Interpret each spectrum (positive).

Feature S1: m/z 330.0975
312.087 100 C17H14NO5+ loss of H2O, 269.068 23 C15H11NO4+•, 313.091 16, 254.044 12 C14H8NO4+ loss of C3H8O2, 256.060 8 C14H10NO4+ loss of C3H6O2, 255.051 7, 270.075 6 C15H12NO4+ loss of C2H4O2
Best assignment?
Best ion formula, uncertain: C17H16NO6+. Eluted at 198 s.

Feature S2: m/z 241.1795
121.101 100 C9H13+, 135.117 74 C10H15+, 107.085 66 C8H11+, 109.101 55 C8H13+, 149.131 38 C11H17+ loss of C3H8O3, 145.100 35 C11H13+ loss of C3H12O3, 111.079 33 C7H11O+, 105.069 31 C8H9+, 95.085 30 C7H11+, 133.100 28
Best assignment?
The ion is C14H25O3+. Eluted at 210 s.

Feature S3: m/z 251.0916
205.086 100 C12H13O3+ loss of CH2O2, 207.065 82 C11H11O4+ loss of C2H4O, 162.067 24 C10H10O2+•, 164.046 18 C9H8O3+•, 206.090 17, 165.055 14 C9H9O3+ loss of C4H6O2, 249.112 14, 192.041 14 C10H8O4+•, 190.061 13 C11H10O3+•, 233.081 12 C13H13O4+ loss of H2O
Best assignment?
Ion C13H15O5+, likely [M+H]+ of C13H14O5; structure open. Eluted at 215 s.

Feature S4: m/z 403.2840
119.048 100 C8H7O+, 119.085 86 C9H11+, 133.100 66 C10H13+, 159.116 53 C12H15+, 185.133 49, 145.101 43 C11H13+, 173.130 42, 157.101 34 C12H13+, 135.078 32, 135.115 31 C10H15+
Which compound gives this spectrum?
The ion is C25H39O4+. Eluted at 243 s.

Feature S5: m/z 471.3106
133.101 100 C10H13+, 159.117 98 C12H15+, 107.085 79 C8H11+, 145.101 72 C11H13+, 173.131 70 C13H17+, 187.148 67 C14H19+, 119.085 63 C9H11+, 171.116 58 C13H15+, 121.100 54 C9H13+, 135.117 52 C10H15+
Which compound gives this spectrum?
Best ion formula, uncertain: C29H43O5+. Eluted at 247 s.

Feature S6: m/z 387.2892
133.101 100 C10H13+, 159.116 74 C12H15+, 121.101 50 C9H13+, 107.086 45 C8H11+, 145.100 45, 119.085 43 C9H11+, 147.116 43 C11H15+, 173.131 38, 171.117 36 C13H15+, 95.049 35 C6H7O+
Best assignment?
Precursor ion composition C25H39O3+; no structure assigned. Eluted at 249 s.

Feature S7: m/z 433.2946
133.101 100 C10H13+, 159.116 90 C12H15+, 107.085 89 C8H11+, 145.101 76 C11H13+, 119.085 74 C9H11+, 121.101 64 C9H13+, 147.117 64 C11H15+, 105.069 51 C8H9+, 95.086 51 C7H11+, 171.116 49 C13H15+
Which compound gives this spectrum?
The ion is C26H41O5+. Eluted at 253 s.

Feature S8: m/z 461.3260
133.101 100 C10H13+, 203.179 32 C15H23+, 119.085 30 C9H11+, 141.127 29 C9H17O+, 159.116 28 C12H15+, 147.117 25 C11H15+, 105.069 20 C8H9+, 145.101 19 C11H13+, 107.085 19 C8H11+, 121.101 17 C9H13+
Best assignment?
The ion is C28H45O5+. Eluted at 255 s.

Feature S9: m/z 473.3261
171.117 100 C13H15+, 133.101 99 C10H13+, 157.101 99 C12H13+, 159.117 96 C12H15+, 145.101 96 C11H13+, 185.133 82, 173.133 71 C13H17+, 119.085 63 C9H11+, 107.085 59 C8H11+, 121.101 58 C9H13+
What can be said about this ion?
The ion is C29H45O5+. Eluted at 257 s.

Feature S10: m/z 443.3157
159.117 100 C12H15+, 133.100 91 C10H13+, 119.085 81 C9H11+, 157.100 73 C12H13+, 173.132 72 C13H17+, 107.085 65 C8H11+, 147.116 62 C11H15+, 145.100 58 C11H13+, 171.115 52, 95.086 50 C7H11+
Which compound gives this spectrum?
The ion is C28H43O4+. Eluted at 258 s.

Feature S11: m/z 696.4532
324.217 100, 423.285 62 C23H39N2O5+, 342.228 30, 696.456 29 C35H62N5O9+ (precursor), 325.220 27, 441.296 26, 536.369 20 C29H50N3O6+, 554.381 17, 668.458 16 C34H62N5O8+ loss of CO, 296.222 16 C17H30NO3+
Which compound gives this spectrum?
The ion is C35H62N5O9+. Class: Peptidomimetics. Eluted at 259 s.

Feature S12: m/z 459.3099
133.100 100 C10H13+, 159.116 71 C12H15+, 95.086 61 C7H11+, 157.100 60 C12H13+, 119.085 59 C9H11+, 145.100 59 C11H13+, 109.100 52 C8H13+, 173.132 52 C13H17+, 175.149 46, 171.115 44
Which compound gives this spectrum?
Level 3: related to the [M+H-H2O]+ ion of Alisol F 24-acetate, CC(=O)OC(C1CC(C)C2=C3CC(O)C4C5(C)CCC(=O)C(C)(C)C5CCC4(C)C3(C)CC2O1)C(C)(C)O, with -C4H6 (-54.0470 Da). That gives C28H43O5+. The scaffold is a hypothesis. Eluted at 260 s.

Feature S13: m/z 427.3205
159.117 100 C12H15+, 187.148 78 C14H19+, 217.098 75, 133.101 72 C10H13+, 173.131 71 C13H17+, 189.164 44, 171.116 42 C13H15+, 199.149 42, 185.130 41, 255.211 39 C19H27+
Best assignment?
The ion is C28H43O3+. Eluted at 261 s.

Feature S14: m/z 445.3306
133.100 100 C10H13+, 269.192 39, 159.117 36 C12H15+, 203.180 34 C15H23+, 119.085 33 C9H11+, 145.101 33 C11H13+, 171.116 29 C13H15+, 107.085 29 C8H11+, 173.133 29 C13H17+, 147.116 28 C11H15+
What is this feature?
The ion is C28H45O4+. Eluted at 261 s.
Ranked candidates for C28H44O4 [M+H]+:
0.28 1alpha,24,25-Trihydroxyvitamin D2, C=C1C(=CC=C2CCCC3(C)C2CCC3C(C)C=CC(C)(O)C(C)(C)O)CC(O)CC1O
0.08 C=C1C(=CC=C2CCCC3(C)C2CCC3C(C)C=CC(CO)C(C)(C)O)CC(O)CC1O
0.08 C=C1CCC(O)(O)CC1=CC=C1CCCC2(C)C1CCC2C(C)C=CC(C)(O)C(C)(C)O
0.06 C=C1CCC(O)CC1=CC=C1CCCC2(C)C1CCC2C(C)C=CC(O)(CO)C(C)(C)O
0.05 C=C1CCC(O)CC1=CC=C1CCCC2(C)C1CCC2C(C)C=CC(C)(O)C(C)(O)CO
0.45 none of these

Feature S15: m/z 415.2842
159.116 100 C12H15+, 185.132 66 C14H17+, 145.101 66 C11H13+, 133.101 64 C10H13+, 171.116 63 C13H15+, 173.131 63 C13H17+, 157.100 50 C12H13+, 119.085 46 C9H11+, 121.101 44 C9H13+, 175.148 40 C13H19+
What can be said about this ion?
The ion is C26H39O4+. Eluted at 266 s.

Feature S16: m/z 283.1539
149.096 100 C10H13O+, 119.086 93 C9H11+, 135.080 86 C9H11O+, 107.085 74 C8H11+, 121.065 67 C8H9O+, 123.081 52, 105.070 50 C8H9+, 95.050 49 C6H7O+, 93.069 46 C7H9+, 117.069 46 C9H9+
What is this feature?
Ion C15H23O5+, likely [M+H]+ of C15H22O5; structure open. Eluted at 269 s.
Ranked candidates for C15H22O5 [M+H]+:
0.27 artemisinin, CC1CCC2C(C)C(=O)OC3OC4(C)CCC1C32OO4
0.09 CC1COC2OC3(C)CCC4C(C)C(=O)CC1C24OO3
0.03 Artemisinin G, CC(=O)OC1OC(=O)C(C)C2CCC(C)C3CCOC132
0.61 none of these

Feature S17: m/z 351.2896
121.101 100 C9H13+, 123.080 99, 107.085 75 C8H11+, 109.100 71 C8H13+, 135.116 60 C10H15+, 95.086 49 C7H11+, 173.130 35, 177.163 34, 81.069 33 C6H9+, 123.118 31
Which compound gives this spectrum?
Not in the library, but it fragments like FA 20:3 offset by +44.0262 = +C2H4O. Ion C22H39O3+, neutral C22H38O3. The formula is firmer than the structure. Eluted at 273 s.

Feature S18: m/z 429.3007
119.085 100 C9H11+, 175.148 86 C13H19+, 159.116 51 C12H15+, 133.101 48 C10H13+, 173.132 48 C13H17+, 107.085 47 C8H11+, 121.100 46 C9H13+, 145.101 33 C11H13+, 135.080 33 C9H11O+, 147.116 32 C11H15+
What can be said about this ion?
The ion is C27H41O4+. Eluted at 274 s.

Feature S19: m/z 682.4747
409.306 100 C23H41N2O4+, 310.238 76 C21H30N2+•, 391.296 71, 292.227 55 C18H30NO2+, 522.391 43, 682.476 41 C35H64N5O8+ (precursor), 185.128 32 C9H17N2O2+, 664.466 30, 264.232 29 C17H30NO+, 410.310 28
Annotation?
Ion C35H64N5O8+, likely [M+H]+ of C35H63N5O8; structure open. Class: Peptidomimetics. Eluted at 277 s.

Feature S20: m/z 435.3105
147.116 100 C11H15+, 135.116 94 C10H15+, 119.085 92 C9H11+, 121.101 79 C9H13+, 107.085 77 C8H11+, 133.100 73 C10H13+, 145.100 68 C11H13+, 95.049 65 C6H7O+, 161.132 59 C12H17+, 95.085 55 C7H11+
Identity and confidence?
The ion is C26H43O5+. Eluted at 283 s.

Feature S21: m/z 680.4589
308.222 100 C18H30NO3+, 407.291 43 C23H39N2O4+, 280.228 30, 326.232 28, 309.226 19, 425.300 19 C23H41N2O5+, 379.295 13 C22H39N2O3+, 520.375 11, 408.294 11, 680.458 11 C35H62N5O8+ (precursor)
What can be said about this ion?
Ion C35H62N5O8+, likely [M+H]+ of C35H61N5O8; structure open. Class: Peptidomimetics. Eluted at 284 s.

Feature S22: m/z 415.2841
133.101 100 C10H13+, 119.084 90 C9H11+, 173.132 81 C13H17+, 121.100 74 C9H13+, 159.117 71 C12H15+, 161.132 69 C12H17+, 107.086 69 C8H11+, 171.116 66 C13H15+, 157.100 56 C12H13+, 241.196 56
Identity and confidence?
The ion is C26H39O4+. Eluted at 286 s.

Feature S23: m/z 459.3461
133.101 100 C10H13+, 119.086 49 C9H11+, 159.116 47 C12H15+, 121.101 45 C9H13+, 147.116 39 C11H15+, 203.181 34, 145.101 30 C11H13+, 107.085 29 C8H11+, 123.116 27 C9H15+, 137.096 27 C9H13O+
Best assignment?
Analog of Orbifomitellic acid (CC(C)=CCCC(C)C1CCC2(C)C3=C(CCC12C)C1(C)CCC(O)C(C)(C(=O)O)C1CC3=O); mass difference -12.0000, -C. Likely C29H46O4, observed as [M+H]+. The formula is firmer than the structure. Eluted at 288 s.

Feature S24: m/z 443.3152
173.132 100 C13H17+, 147.117 97 C11H15+, 159.116 91 C12H15+, 133.100 90 C10H13+, 157.101 79 C12H13+, 119.084 64 C9H11+, 171.116 59 C13H15+, 107.085 59 C8H11+, 145.101 58 C11H13+, 199.148 52 C15H19+
Identity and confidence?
The ion is C28H43O4+. Eluted at 289 s.

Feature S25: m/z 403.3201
175.075 100 C11H11O2+, 233.120 35, 215.107 22, 163.076 20, 191.106 20 C12H15O2+, 109.064 19 C7H9O+, 189.091 19 C12H13O2+, 227.106 17, 209.097 16, 245.119 15
Best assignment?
The ion is C26H43O3+. Eluted at 295 s.

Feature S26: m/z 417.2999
119.085 100 C9H11+, 107.085 97 C8H11+, 145.100 90 C11H13+, 147.117 90 C11H15+, 133.100 86 C10H13+, 173.132 83 C13H17+, 121.100 79 C9H13+, 159.117 79 C12H15+, 171.116 61 C13H15+, 95.048 57 C6H7O+
Best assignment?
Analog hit: Orbifomitellic acid | CC(C)=CCCC(C)C1CCC2(C)C3=C(CCC12C)C1(C)CCC(O)C(C)(C(=O)O)C1CC3=O | [M+H]+ | delta -54.0470 | -C4H6. So [M+H]+ of C26H40O4. The formula is firmer than the structure. Eluted at 297 s.

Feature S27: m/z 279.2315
95.085 100 C7H11+, 81.070 95 C6H9+, 109.101 40 C8H13+, 67.054 35 C5H7+, 135.116 25 C10H15+, 123.080 23, 93.069 23 C7H9+, 131.086 22 C10H11+, 145.099 18, 105.069 17 C8H9+
Identity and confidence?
The ion is C18H31O2+. Class: Fatty Acyls. Eluted at 303 s.

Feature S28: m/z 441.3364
133.101 100 C10H13+, 159.117 64 C12H15+, 147.116 52 C11H15+, 171.116 48 C13H15+, 173.132 47 C13H17+, 207.138 44 C13H19O2+, 119.085 44 C9H11+, 161.132 43 C12H17+, 185.132 43 C14H17+, 145.101 35 C11H13+
What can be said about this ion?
The ion is C29H45O3+. Eluted at 307 s.

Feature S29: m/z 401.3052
133.101 100 C10H13+, 119.085 84 C9H11+, 147.116 83 C11H15+, 159.117 82 C12H15+, 121.101 79 C9H13+, 145.101 73 C11H13+, 107.084 71 C8H11+, 95.049 71 C6H7O+, 173.132 62 C13H17+, 171.116 57 C13H15+
Annotation?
The ion is C26H41O3+. Eluted at 309 s.

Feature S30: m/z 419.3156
123.116 100 C9H15+, 107.085 82 C8H11+, 121.101 65 C9H13+, 147.117 56 C11H15+, 217.196 49, 109.101 45 C8H13+, 119.085 44 C9H11+, 235.206 36, 161.132 35 C12H17+, 133.101 35 C10H13+
What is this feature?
The ion is C26H43O4+. Eluted at 309 s.

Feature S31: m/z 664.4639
391.295 100 C23H39N2O3+, 292.228 95, 409.306 57 C23H41N2O4+, 264.232 47 C17H30NO+, 363.299 43 C22H39N2O2+, 504.381 37, 310.239 35 C21H30N2+•, 392.300 32, 185.128 31 C9H17N2O2+, 664.469 30 C35H62N5O7+ (precursor)
Best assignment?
Ion C35H62N5O7+, likely [M+H]+ of C35H61N5O7; structure open. Class: Peptidomimetics. Eluted at 322 s.

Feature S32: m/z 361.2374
95.085 100 C7H11+, 109.100 76 C8H13+, 81.069 45 C6H9+, 133.100 43 C10H13+, 107.085 40 C8H11+, 151.111 33 C10H15O+, 123.117 32 C9H15+, 361.238 27 C22H33O4+ (precursor), 219.102 25, 237.112 23 C13H17O4+
Best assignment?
The ion is C22H33O4+. Eluted at 327 s.

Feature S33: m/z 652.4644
379.295 100 C22H39N2O3+, 280.226 51 C17H30NO2+, 652.466 46 C34H62N5O7+ (precursor), 397.306 41 C22H41N2O4+, 393.311 38 C23H41N2O3+, 351.301 35 C21H39N2O2+, 380.300 34, 185.128 34 C9H17N2O2+, 161.091 31 C6H13N2O3+, 294.241 29 C18H32NO2+
Which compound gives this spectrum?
Ion C34H62N5O7+, likely [M+H]+ of C34H61N5O7; structure open. Class: Peptidomimetics. Eluted at 328 s.

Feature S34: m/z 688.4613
688.462 100 C35H63N5NaO7+ (precursor), 617.424 11, 618.427 4, 478.227 3 C20H33N5NaO7+, 546.388 2, 571.419 2, 500.383 1, 619.429 1, 479.230 1, 407.192 1 C19H27N4O6+
Annotation?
Ion C35H63N5NaO7+, likely [M+Na]+ of C35H63N5O7; structure open. Class: Peptidomimetics. Eluted at 337 s.
Ranked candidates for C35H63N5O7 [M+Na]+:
0.14 CCCCCCCC(C)CC(C)C1OC(=O)C(C)NC(=O)C(C)NC(=O)C(CC(C)C)NC(=O)C(C(C)C)NC(=O)CNC(=O)C1C (in silico)
0.08 CC(C)CCCCC(C)(C)CCCC1CC(=O)NCC(=O)NC(C(C)C)C(=O)NC(CC(C)C)C(=O)NC(C)C(=O)NC(C)C(=O)O1
0.78 none of these

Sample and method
Organism: Acrophialophora levis
Mass spectrometer: impact HD
Preparation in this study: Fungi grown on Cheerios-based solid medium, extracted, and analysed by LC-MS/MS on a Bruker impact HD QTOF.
Medium: Cheerios-based medium
Material: fungal culture extract
Data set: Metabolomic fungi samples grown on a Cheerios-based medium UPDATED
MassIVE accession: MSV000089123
